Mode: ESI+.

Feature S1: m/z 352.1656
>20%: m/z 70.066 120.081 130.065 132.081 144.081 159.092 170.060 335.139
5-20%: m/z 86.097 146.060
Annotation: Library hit: Trp-Phe; C20H21N3O3; [M+H]+; NC(Cc1c[nH]c2ccccc12)C(=O)NC(Cc1ccccc1)C(=O)O. Retention time: 3.1 min.
Peaks: 120.081 C8H10N+ phenylalanine immonium | 130.065 C9H8N+ indolylmethyl (quinolinium) | 132.081 C9H10N+ (piece *Cc1c[nH]c2ccccc12) | 144.081 C10H10N+ | 146.060 C9H8NO+ | 159.092 C10H11N2+ tryptophan immonium | 170.060 C11H8NO+ | 335.139 C20H19N2O3+ (loss of NH3)

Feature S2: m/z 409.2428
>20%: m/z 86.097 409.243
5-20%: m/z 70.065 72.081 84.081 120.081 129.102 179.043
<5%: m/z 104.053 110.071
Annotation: Ion C18H34N4NaO5+, likely [M+Na]+ of C18H34N4O5; structure open. Another ion of the same compound would help confirm this. Estimated probability 0.92. Retention time: 3.1 min.
Peaks: 70.065 C4H8N+ | 72.081 C4H10N+ | 84.081 C5H10N+ | 86.097 C5H12N+ | 110.071 C5H8N3+ | 120.081 C8H10N+ | 129.102 C6H13N2O+ | 179.043 C6H8N2NaO3+ | 409.243 precursor

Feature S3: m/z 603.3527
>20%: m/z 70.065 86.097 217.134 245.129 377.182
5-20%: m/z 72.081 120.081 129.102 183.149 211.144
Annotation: Ion C30H47N6O7+, likely [M+H]+ of C30H46N6O7; structure open. Likely class: Polypeptides. Estimated probability 0.92. Retention time: 3.2 min.
Peaks: 70.065 C4H8N+ | 72.081 C4H10N+ | 86.097 C5H12N+ | 120.081 C8H10N+ | 129.102 C6H13N2O+ | 183.149 C10H19N2O+ | 211.144 C11H19N2O2+ | 217.134 C13H17N2O+ | 245.129 C14H17N2O2+ | 377.182 C18H25N4O5+

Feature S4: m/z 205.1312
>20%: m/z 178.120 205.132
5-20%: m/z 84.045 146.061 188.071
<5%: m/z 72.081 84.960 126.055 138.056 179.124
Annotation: Ion formula C10H18N2NaO+; adduct and structure open. Estimated probability 0.94. Retention time: 3.2 min.
Peaks: 84.045 C4H6NO+ | 178.120 C9H17NNaO+ (loss of HCN) | 205.132 precursor

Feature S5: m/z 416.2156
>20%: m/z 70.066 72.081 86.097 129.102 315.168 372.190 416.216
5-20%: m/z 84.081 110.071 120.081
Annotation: Ion C20H31N3NaO5+, likely [M+Na]+ of C20H31N3O5; structure open. Likely class: Polypeptides. Another ion of the same compound would help confirm this. Estimated probability 0.90. Retention time: 3.3 min.
Peaks: 70.066 C4H8N+ | 72.081 C4H10N+ | 84.081 C5H10N+ | 86.097 C5H12N+ | 110.071 C5H8N3+ | 120.081 C8H10N+ | 129.102 C6H13N2O+ | 315.168 C16H24N2NaO3+ | 372.190 C18H27N3NaO4+ (loss of C2H4O) | 416.216 precursor

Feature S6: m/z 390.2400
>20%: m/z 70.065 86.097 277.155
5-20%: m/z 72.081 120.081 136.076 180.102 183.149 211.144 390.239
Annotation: Ion C21H32N3O4+, likely [M+H]+ of C21H31N3O4; structure open. Estimated probability 1.00. Retention time: 3.5 min.
Possible structures for C21H31N3O4 [M+H]+ (probability): COC(=O)C(Cc1ccccc1)NC(=O)C1CCCN1C(=O)C(N)CC(C)C (in silico), p=0.20 | something else, p=0.80
Peaks: 70.065 C4H8N+ | 72.081 C4H10N+ | 86.097 C5H12N+ | 120.081 C8H10N+ | 136.076 C8H10NO+ | 180.102 C10H14NO2+ | 183.149 C10H19N2O+ | 211.144 C11H19N2O2+ | 277.155 C15H21N2O3+ | 390.239 precursor

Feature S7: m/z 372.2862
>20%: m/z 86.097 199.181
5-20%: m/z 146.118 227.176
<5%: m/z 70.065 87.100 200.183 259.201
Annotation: Ion C19H38N3O4+, likely [M+H]+ of C19H37N3O4; structure open. Estimated probability 0.99. Retention time: 3.7 min.
Peaks: 86.097 C5H12N+ | 146.118 C7H16NO2+ | 199.181 C11H23N2O+ | 227.176 C12H23N2O2+

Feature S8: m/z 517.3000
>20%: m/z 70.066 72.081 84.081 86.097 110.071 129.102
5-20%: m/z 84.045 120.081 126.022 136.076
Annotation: Ion formula C25H42N4NaO6+; adduct and structure open. Another ion of the same compound would help confirm this. Estimated probability 0.93. Retention time: 3.8 min.
Peaks: 70.066 C4H8N+ | 72.081 C4H10N+ | 84.045 C4H6NO+ | 84.081 C5H10N+ | 86.097 C5H12N+ | 110.071 C5H8N3+ | 120.081 C8H10N+ | 129.102 C6H13N2O+ | 136.076 C8H10NO+

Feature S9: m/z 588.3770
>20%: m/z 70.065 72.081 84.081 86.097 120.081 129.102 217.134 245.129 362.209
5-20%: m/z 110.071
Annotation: Ion C31H50N5O6+, likely [M+H]+ of C31H49N5O6; structure open. Estimated probability 0.96. Retention time: 3.8 min.
Possible structures for C31H49N5O6 [M+H]+ (probability): CC(C)CC(N)C(=O)NC(CC(C)C)C(=O)N1CCCC1C(=O)NC(Cc1ccccc1)C(=O)NC(C(=O)O)C(C)C (in silico), p=0.07 | CCC(C)C(NC(=O)C(N)CC(C)C)C(=O)N1CCCC1C(=O)NC(Cc1ccccc1)C(=O)NC(C(=O)O)C(C)C (in silico), p=0.04 | something else, p=0.89
Peaks: 70.065 C4H8N+ | 72.081 C4H10N+ | 84.081 C5H10N+ | 86.097 C5H12N+ | 110.071 C5H8N3+ | 120.081 C8H10N+ | 129.102 C6H13N2O+ | 217.134 C13H17N2O+ | 245.129 C14H17N2O2+ | 362.209 C19H28N3O4+

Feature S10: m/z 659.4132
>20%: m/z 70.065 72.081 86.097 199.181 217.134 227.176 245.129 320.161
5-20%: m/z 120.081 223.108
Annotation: Ion C34H55N6O7+, likely [M+H]+ of C34H54N6O7; structure open. Likely class: Polypeptides. Estimated probability 0.99. Retention time: 3.8 min.
Peaks: 70.065 C4H8N+ | 72.081 C4H10N+ | 86.097 C5H12N+ | 120.081 C8H10N+ | 199.181 C11H23N2O+ | 217.134 C13H17N2O+ | 223.108 C11H15N2O3+ | 227.176 C12H23N2O2+ | 245.129 C14H17N2O2+ | 320.161 C16H22N3O4+

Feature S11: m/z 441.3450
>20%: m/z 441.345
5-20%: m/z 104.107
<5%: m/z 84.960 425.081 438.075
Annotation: Ion formula C26H46N2NaO2+; adduct and structure open. Another ion of the same compound would help confirm this. Estimated probability 0.97. Retention time: 5.4 min.
Peaks: 104.107 C5H14NO+ | 441.345 precursor

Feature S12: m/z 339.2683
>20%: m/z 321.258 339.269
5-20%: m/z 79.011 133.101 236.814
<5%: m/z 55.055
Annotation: Ion formula C24H35O+; adduct and structure open. Estimated probability 0.92. Retention time: 5.6 min.
Peaks: 55.055 C4H7+ | 133.101 C10H13+ | 321.258 C24H33+ (loss of H2O) | 339.269 precursor

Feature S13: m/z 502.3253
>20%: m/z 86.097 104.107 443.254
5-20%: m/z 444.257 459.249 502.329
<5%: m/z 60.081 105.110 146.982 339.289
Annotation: Ion formula C24H50NNaO6P+; adduct and structure open. Likely class: Glycerophospholipids. Estimated probability 1.00. Retention time: 6.3 min.
Peaks: 86.097 C5H12N+ | 104.107 C5H14NO+ | 146.982 C2H5NaO4P+ | 443.254 C21H41NaO6P+ (loss of C3H9N) | 502.329 precursor

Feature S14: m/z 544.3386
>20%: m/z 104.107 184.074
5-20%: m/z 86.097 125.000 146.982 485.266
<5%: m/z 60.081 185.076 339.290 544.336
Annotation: Ion formula C26H52NNaO7P+; adduct and structure open. Another ion of the same compound would help confirm this. Estimated probability 0.96. Retention time: 6.7 min.
Peaks: 86.097 C5H12N+ | 104.107 C5H14NO+ | 146.982 C2H5NaO4P+ | 485.266 C23H43NaO7P+ (loss of C3H9N) | 544.336 precursor

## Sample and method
Organism: Mus musculus
Acquired on: Q Exactive
Extract: methanol-water (1:1)
Method: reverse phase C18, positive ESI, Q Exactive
Material: stomach
Project: ABX 3D Mouse Plates 1-16
